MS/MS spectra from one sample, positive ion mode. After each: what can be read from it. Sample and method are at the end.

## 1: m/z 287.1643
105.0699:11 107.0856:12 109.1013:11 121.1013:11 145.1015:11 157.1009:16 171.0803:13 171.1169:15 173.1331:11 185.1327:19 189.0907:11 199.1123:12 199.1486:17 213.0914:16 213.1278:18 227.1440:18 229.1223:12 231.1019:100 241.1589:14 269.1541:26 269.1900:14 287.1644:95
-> Ion formula C18H23O3+; adduct and structure open. (p = 1.00). Elutes at 9.9 min.
Peaks:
- 105.0699 C8H9+
- 107.0856 C8H11+
- 109.1013 C8H13+
- 121.1013 C9H13+
- 145.1015 C11H13+
- 157.1009 C12H13+
- 171.0803 C12H11O+
- 171.1169 C13H15+
- 173.1331 C13H17+
- 185.1327 C14H17+
- 189.0907 C12H13O2+ loss of C6H10O
- 199.1123 C14H15O+ loss of C4H8O2
- 199.1486 C15H19+ loss of C3H4O3
- 213.0914 C14H13O2+ loss of C4H10O
- 213.1278 C15H17O+ loss of C3H6O2
- 227.1440 C16H19O+ loss of C2H4O2
- 229.1223 C15H17O2+ loss of C3H6O
- 231.1019 C14H15O3+ loss of C4H8
- 241.1589 C17H21O+ loss of CH2O2
- 269.1541 C18H21O2+ loss of H2O
- 287.1644 C18H23O3+ precursor

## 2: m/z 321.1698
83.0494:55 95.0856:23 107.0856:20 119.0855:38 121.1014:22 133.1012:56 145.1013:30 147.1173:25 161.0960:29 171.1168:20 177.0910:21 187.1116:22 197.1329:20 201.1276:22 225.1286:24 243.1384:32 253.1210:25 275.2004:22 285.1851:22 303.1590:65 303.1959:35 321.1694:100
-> Ion C18H25O5+, likely [M+H]+ of C18H24O5; structure open. (p = 0.84). Elutes at 9.7 min.
Peaks:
- 83.0494 C5H7O+
- 95.0856 C7H11+
- 107.0856 C8H11+
- 119.0855 C9H11+
- 121.1014 C9H13+
- 133.1012 C10H13+
- 145.1013 C11H13+
- 147.1173 C11H15+
- 161.0960 C11H13O+
- 171.1168 C13H15+
- 177.0910 C11H13O2+
- 187.1116 C13H15O+
- 197.1329 C15H17+
- 201.1276 C14H17O+
- 243.1384 C16H19O2+ loss of C2H6O3
- 303.1590 C18H23O4+ loss of H2O
- 321.1694 C18H25O5+ precursor

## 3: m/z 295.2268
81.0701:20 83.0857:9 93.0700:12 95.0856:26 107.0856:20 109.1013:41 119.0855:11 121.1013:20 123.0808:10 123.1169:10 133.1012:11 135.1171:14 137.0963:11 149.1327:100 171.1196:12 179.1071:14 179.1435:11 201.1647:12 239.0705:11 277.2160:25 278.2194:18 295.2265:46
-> Ion formula C18H31O3+; adduct and structure open. (p = 1.00). Elutes at 10.1 min.
Peaks:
- 81.0701 C6H9+
- 83.0857 C6H11+
- 93.0700 C7H9+
- 95.0856 C7H11+
- 107.0856 C8H11+
- 109.1013 C8H13+
- 119.0855 C9H11+
- 121.1013 C9H13+
- 123.0808 C8H11O+
- 123.1169 C9H15+
- 133.1012 C10H13+
- 135.1171 C10H15+
- 137.0963 C9H13O+
- 149.1327 C11H17+
- 179.1071 C11H15O2+
- 179.1435 C12H19O+
- 201.1647 C15H21+ loss of C3H10O3
- 277.2160 C18H29O2+ loss of H2O
- 295.2265 C18H31O3+ precursor

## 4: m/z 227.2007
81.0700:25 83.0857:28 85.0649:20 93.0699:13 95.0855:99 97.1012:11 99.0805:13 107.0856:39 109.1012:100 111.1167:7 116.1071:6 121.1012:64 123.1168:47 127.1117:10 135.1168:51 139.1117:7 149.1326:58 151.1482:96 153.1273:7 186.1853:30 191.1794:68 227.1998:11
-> Ion formula C14H27O2+; adduct and structure open. (p = 1.00). Elutes at 9.8 min.
Peaks:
- 81.0700 C6H9+
- 83.0857 C6H11+
- 85.0649 C5H9O+
- 93.0699 C7H9+
- 95.0855 C7H11+
- 97.1012 C7H13+
- 99.0805 C6H11O+
- 107.0856 C8H11+
- 109.1012 C8H13+
- 111.1167 C8H15+
- 121.1012 C9H13+
- 123.1168 C9H15+
- 127.1117 C8H15O+
- 139.1117 C9H15O+ loss of C5H12O
- 149.1326 C11H17+ loss of C3H10O2
- 151.1482 C11H19+ loss of C3H8O2
- 153.1273 C10H17O+ loss of C4H10O
- 191.1794 C14H23+ loss of 2 H2O
- 227.1998 C14H27O2+ precursor

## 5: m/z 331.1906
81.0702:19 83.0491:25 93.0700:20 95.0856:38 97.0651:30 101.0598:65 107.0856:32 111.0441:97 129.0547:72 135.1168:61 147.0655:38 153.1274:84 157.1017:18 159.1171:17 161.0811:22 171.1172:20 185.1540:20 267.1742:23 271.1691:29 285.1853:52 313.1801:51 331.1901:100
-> Ion formula C20H27O4+; adduct and structure open. (p = 1.00). Elutes at 9.8 min.
Peaks:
- 81.0702 C6H9+
- 83.0491 C5H7O+
- 93.0700 C7H9+
- 95.0856 C7H11+
- 97.0651 C6H9O+
- 101.0598 C5H9O2+
- 107.0856 C8H11+
- 111.0441 C6H7O2+
- 129.0547 C6H9O3+
- 135.1168 C10H15+
- 147.0655 C6H11O4+
- 153.1274 C10H17O+
- 157.1017 C12H13+
- 159.1171 C12H15+
- 161.0811 C7H13O4+
- 171.1172 C13H15+
- 185.1540 C11H21O2+
- 267.1742 C19H23O+ loss of CH2O2 + H2O
- 271.1691 C18H23O2+ loss of C2H4O2
- 285.1853 C19H25O2+ loss of CH2O2
- 313.1801 C20H25O3+ loss of H2O
- 331.1901 C20H27O4+ precursor

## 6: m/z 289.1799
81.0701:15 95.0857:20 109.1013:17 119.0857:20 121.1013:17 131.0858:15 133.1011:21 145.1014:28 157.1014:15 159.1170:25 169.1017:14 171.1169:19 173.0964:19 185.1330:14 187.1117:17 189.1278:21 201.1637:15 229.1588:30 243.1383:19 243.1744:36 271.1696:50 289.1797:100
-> Ion formula C18H25O3+; adduct and structure open. (p = 1.00). Elutes at 9.8 min.
Peaks:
- 81.0701 C6H9+
- 95.0857 C7H11+
- 109.1013 C8H13+
- 119.0857 C9H11+
- 121.1013 C9H13+
- 131.0858 C10H11+
- 133.1011 C10H13+
- 145.1014 C11H13+
- 157.1014 C12H13+
- 159.1170 C12H15+
- 169.1017 C13H13+
- 171.1169 C13H15+
- 173.0964 C12H13O+
- 185.1330 C14H17+
- 187.1117 C13H15O+
- 189.1278 C13H17O+
- 201.1637 C15H21+ loss of C3H4O3
- 229.1588 C16H21O+ loss of C2H4O2
- 243.1383 C16H19O2+ loss of C2H6O
- 243.1744 C17H23O+ loss of CH2O2
- 271.1696 C18H23O2+ loss of H2O
- 289.1797 C18H25O3+ precursor

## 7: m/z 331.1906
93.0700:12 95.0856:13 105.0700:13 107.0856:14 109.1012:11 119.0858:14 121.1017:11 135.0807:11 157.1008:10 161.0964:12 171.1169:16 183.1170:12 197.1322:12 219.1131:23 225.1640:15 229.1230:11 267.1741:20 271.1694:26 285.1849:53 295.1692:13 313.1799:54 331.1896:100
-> Ion formula C20H27O4+; adduct and structure open. (p = 1.00). Elutes at 9.6 min.
Peaks:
- 93.0700 C7H9+
- 95.0856 C7H11+
- 105.0700 C8H9+
- 107.0856 C8H11+
- 109.1012 C8H13+
- 119.0858 C9H11+
- 121.1017 C9H13+
- 135.0807 C9H11O+
- 157.1008 C12H13+
- 161.0964 C11H13O+
- 171.1169 C13H15+
- 183.1170 C14H15+
- 197.1322 C15H17+
- 225.1640 C17H21+
- 229.1230 C15H17O2+
- 267.1741 C19H23O+ loss of CH2O2 + H2O
- 271.1694 C18H23O2+ loss of C2H4O2
- 285.1849 C19H25O2+ loss of CH2O2
- 295.1692 C20H23O2+ loss of 2 H2O
- 313.1799 C20H25O3+ loss of H2O
- 331.1896 C20H27O4+ precursor

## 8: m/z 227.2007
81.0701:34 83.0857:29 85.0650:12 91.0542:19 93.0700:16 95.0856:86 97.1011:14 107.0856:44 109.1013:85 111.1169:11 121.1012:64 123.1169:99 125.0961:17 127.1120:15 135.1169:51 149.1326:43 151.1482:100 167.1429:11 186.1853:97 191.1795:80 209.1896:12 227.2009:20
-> Ion C14H27O2+, likely [M+H]+ of C14H26O2; structure open. (p = 0.96). Elutes at 9.9 min.
Peaks:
- 81.0701 C6H9+
- 83.0857 C6H11+
- 85.0650 C5H9O+
- 91.0542 C7H7+
- 93.0700 C7H9+
- 95.0856 C7H11+
- 97.1011 C7H13+
- 107.0856 C8H11+
- 109.1013 C8H13+
- 111.1169 C8H15+
- 121.1012 C9H13+
- 123.1169 C9H15+
- 125.0961 C8H13O+
- 127.1120 C8H15O+
- 149.1326 C11H17+ loss of C3H10O2
- 151.1482 C11H19+ loss of C3H8O2
- 167.1429 C11H19O+ loss of C3H8O
- 191.1795 C14H23+ loss of 2 H2O
- 209.1896 C14H25O+ loss of H2O
- 227.2009 C14H27O2+ precursor

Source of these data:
Source given for the study: environmental samples
Instrument: Q Exactive
Extract: solid phase extraction (PPL), methanol
Method: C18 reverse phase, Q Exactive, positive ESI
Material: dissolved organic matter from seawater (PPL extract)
Project: Lab ETNP 2017 and 2018
